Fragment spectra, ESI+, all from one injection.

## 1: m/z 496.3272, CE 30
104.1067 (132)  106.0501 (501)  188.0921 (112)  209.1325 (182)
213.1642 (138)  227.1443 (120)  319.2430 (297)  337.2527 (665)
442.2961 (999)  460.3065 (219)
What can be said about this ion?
Formula C27H45NO7, ion [M+H]+. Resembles Ser-CA (CC(CCC(=O)NC(CO)C(=O)O)C1CCC2C3C(O)CC4CC(O)CCC4(C)C3CC(O)C12C) but not peak for peak; possibly an isomer. Retention 6.8 min.
Assigned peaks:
m/z 460.3065 C27H42NO5+
m/z 442.2961 C27H40NO4+
m/z 337.2527 C24H33O+
m/z 319.2430 C24H31+
m/z 227.1443 C16H19O+
m/z 213.1642 C16H21+
m/z 209.1325 C16H17+
m/z 188.0921 C8H14NO4+
m/z 106.0501 C3H8NO3+

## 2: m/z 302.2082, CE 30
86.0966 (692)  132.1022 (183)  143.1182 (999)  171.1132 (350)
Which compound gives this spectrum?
Likely formula C14H27N3O4 ([M+H]+, ion C14H28N3O4+). Retention 6.8 min.
Structure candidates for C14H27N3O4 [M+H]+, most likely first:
Gly-Ile-Ile, CCC(C)C(NC(=O)C(NC(=O)CN)C(C)CC)C(=O)O, p=0.17
Gly-Leu-Ile, CCC(C)C(NC(=O)C(CC(C)C)NC(=O)CN)C(=O)O, p=0.05
Gly-Ile-Leu, CCC(C)C(NC(=O)CN)C(=O)NC(CC(C)C)C(=O)O, p=0.04
other, p=0.74
Assigned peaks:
m/z 171.1132 C8H15N2O2+
m/z 143.1182 C7H15N2O+
m/z 132.1022 C6H14NO2+
m/z 86.0966 C5H12N+

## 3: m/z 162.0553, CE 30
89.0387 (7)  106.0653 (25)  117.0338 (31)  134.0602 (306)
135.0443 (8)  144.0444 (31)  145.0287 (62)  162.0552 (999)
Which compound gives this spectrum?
The ion is C9H8NO2+. Possibly formed in the source. Retention 6.9 min.
Assigned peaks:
m/z 162.0552 C9H8NO2+ precursor
m/z 145.0287 C9H5O2+
m/z 144.0444 C9H6NO+
m/z 134.0602 C8H8NO+
m/z 117.0338 C8H5O+
m/z 106.0653 C7H8N+

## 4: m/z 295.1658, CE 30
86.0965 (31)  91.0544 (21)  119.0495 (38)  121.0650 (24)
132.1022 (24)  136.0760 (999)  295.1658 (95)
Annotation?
H-Tyr-Leu-OH, CC(C)CC(NC(=O)C(N)Cc1ccc(O)cc1)C(=O)O or a close isomer (C15H22N2O4, [M+H]+). Retention 6.9 min.
Structure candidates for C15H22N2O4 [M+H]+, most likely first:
H-Tyr-Leu-OH, CC(C)CC(NC(=O)C(N)Cc1ccc(O)cc1)C(=O)O, p=0.40
H-Tyr-Ile-OH, CCC(C)C(NC(=O)C(N)Cc1ccc(O)cc1)C(=O)O, p=0.09
other, p=0.51
Assigned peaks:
m/z 295.1658 C15H23N2O4+ precursor
m/z 136.0760 C8H10NO+

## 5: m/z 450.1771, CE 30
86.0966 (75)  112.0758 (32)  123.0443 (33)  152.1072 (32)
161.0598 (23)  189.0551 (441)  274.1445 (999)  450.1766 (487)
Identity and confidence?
The ion is C22H28NO9+. Retention 6.9 min.
Assigned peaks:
m/z 450.1766 C22H28NO9+ precursor
m/z 274.1445 C16H20NO3+
m/z 189.0551 C11H9O3+
m/z 86.0966 C5H12N+

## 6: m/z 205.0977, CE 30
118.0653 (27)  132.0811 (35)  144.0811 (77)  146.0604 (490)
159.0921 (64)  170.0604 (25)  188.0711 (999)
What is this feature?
Level 2: Tryptophan | C11H12N2O2 | [M+H]+ | NC(Cc1c[nH]c2ccccc12)C(=O)O Ambiguous: O=C(O)CNCc1c[nH]c2ccccc12 fits too. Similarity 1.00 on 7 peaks. Retention 7.0 min.
Assigned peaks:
m/z 188.0711 C11H10NO2+
m/z 170.0604 C11H8NO+
m/z 159.0921 C10H11N2+
m/z 146.0604 C9H8NO+
m/z 144.0811 C10H10N+
m/z 132.0811 C9H10N+
m/z 118.0653 C8H8N+

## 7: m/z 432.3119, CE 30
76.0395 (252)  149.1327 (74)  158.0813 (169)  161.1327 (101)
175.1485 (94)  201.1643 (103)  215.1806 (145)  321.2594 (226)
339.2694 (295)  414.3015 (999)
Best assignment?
The ion is C26H42NO4+. Likely class: Steroids and steroid derivatives. Retention 7.0 min.
Assigned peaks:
m/z 414.3015 C26H40NO3+
m/z 339.2694 C24H35O+
m/z 321.2594 C24H33+
m/z 215.1806 C16H23+
m/z 201.1643 C15H21+
m/z 175.1485 C13H19+
m/z 161.1327 C12H17+
m/z 158.0813 C7H12NO3+
m/z 149.1327 C11H17+
m/z 76.0395 C2H6NO2+

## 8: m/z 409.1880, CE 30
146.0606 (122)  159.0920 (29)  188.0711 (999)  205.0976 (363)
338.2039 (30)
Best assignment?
The ion is C22H25N4O4+. Likely class: Indoles and derivatives. Retention 7.0 min.
Structure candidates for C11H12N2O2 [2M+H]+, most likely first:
Tryptophan, NC(Cc1c[nH]c2ccccc12)C(=O)O, p=0.30
other, p=0.70
Assigned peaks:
m/z 205.0976 C11H13N2O2+
m/z 188.0711 C11H10NO2+
m/z 146.0606 C9H8NO+

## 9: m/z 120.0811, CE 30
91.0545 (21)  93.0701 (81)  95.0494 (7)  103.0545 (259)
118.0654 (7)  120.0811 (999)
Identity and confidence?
The ion is C8H10N+. Possibly formed in the source. Retention 7.0 min.
Assigned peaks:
m/z 120.0811 C8H10N+ precursor
m/z 103.0545 C8H7+
m/z 93.0701 C7H9+
m/z 91.0545 C7H7+

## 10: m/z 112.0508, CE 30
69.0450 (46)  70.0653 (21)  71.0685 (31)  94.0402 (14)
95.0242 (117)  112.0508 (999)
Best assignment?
The ion is C4H6N3O+. Likely class: Diazines. Retention 7.0 min.
Assigned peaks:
m/z 112.0508 C4H6N3O+ precursor
m/z 95.0242 C4H3N2O+
m/z 94.0402 C4H4N3+
m/z 69.0450 C3H5N2+

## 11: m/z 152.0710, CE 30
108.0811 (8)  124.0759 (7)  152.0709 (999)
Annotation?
The ion is C8H10NO2+. Retention 7.0 min.
Assigned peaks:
m/z 152.0709 C8H10NO2+ precursor
m/z 124.0759 C7H10NO+
m/z 108.0811 C7H10N+

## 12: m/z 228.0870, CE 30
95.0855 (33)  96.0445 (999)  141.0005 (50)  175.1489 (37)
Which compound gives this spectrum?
The ion is C10H14NO5+. Retention 7.2 min.
Structure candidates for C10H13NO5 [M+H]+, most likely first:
O=c1ccn(C2OC(CO)C(O)C2O)cc1, p=0.30
O=c1ccccn1C1OC(CO)C(O)C1O, p=0.20
other, p=0.50
Assigned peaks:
m/z 96.0445 C5H6NO+

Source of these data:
Instrument: Thermo Q Exactive Plus Orbitrap
Method: HILIC, positive mode
Run type: pooled QC
Sample metadata: material: Jejunum
Title: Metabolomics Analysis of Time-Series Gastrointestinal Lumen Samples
